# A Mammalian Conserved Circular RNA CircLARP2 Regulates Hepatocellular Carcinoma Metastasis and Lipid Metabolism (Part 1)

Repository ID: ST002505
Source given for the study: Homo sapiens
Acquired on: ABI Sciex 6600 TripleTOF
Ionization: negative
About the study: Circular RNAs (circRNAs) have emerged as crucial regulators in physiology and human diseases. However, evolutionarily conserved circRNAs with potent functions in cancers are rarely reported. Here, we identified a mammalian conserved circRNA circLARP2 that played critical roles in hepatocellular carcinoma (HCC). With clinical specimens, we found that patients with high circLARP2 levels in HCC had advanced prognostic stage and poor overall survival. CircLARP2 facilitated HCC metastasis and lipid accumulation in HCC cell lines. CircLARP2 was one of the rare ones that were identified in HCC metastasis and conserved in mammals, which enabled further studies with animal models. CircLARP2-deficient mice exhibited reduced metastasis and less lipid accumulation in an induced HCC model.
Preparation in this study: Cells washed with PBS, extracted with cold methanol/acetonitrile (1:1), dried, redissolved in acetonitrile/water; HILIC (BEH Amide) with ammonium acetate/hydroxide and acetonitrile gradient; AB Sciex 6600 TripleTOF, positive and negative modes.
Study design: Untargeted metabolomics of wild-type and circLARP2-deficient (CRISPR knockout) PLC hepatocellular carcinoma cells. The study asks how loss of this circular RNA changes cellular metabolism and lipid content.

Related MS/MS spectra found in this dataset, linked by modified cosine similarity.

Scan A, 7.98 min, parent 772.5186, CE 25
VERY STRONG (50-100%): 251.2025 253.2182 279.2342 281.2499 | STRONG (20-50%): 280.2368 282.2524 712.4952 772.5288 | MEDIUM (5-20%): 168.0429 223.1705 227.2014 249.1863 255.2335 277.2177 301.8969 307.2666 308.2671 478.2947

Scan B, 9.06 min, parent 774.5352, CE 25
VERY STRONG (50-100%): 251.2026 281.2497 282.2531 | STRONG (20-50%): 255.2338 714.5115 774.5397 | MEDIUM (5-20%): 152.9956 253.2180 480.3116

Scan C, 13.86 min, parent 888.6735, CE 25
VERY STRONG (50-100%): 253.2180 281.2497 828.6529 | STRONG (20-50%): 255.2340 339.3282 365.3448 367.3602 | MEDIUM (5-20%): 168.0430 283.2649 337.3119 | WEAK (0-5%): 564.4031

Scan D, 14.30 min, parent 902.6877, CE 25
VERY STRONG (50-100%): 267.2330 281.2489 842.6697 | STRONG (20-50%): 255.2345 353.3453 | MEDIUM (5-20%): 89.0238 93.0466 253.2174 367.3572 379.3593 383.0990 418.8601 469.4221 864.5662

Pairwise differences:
D = C +CH2 (14.0142)
C = A +C8H20 (116.1548)
B = A +H2 (2.0165)

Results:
C: PC 40:1, C48H94NO8P, [M+HCOO]-; phosphatidylcholine by its class-specific fragments.
D: Fragments are those of a phosphatidylcholine. Mass fits PC 41:1, C49H96NO8P, as [M+HCOO]-.
A: PC 16:1_16:2, C40H74NO8P, [M+HCOO]-; phosphatidylcholine by its class-specific fragments. Double-bond positions are not determined.
B: Fragments are those of a phosphatidylcholine. Mass fits PC 16:0_16:2, C40H76NO8P, as [M+HCOO]-.
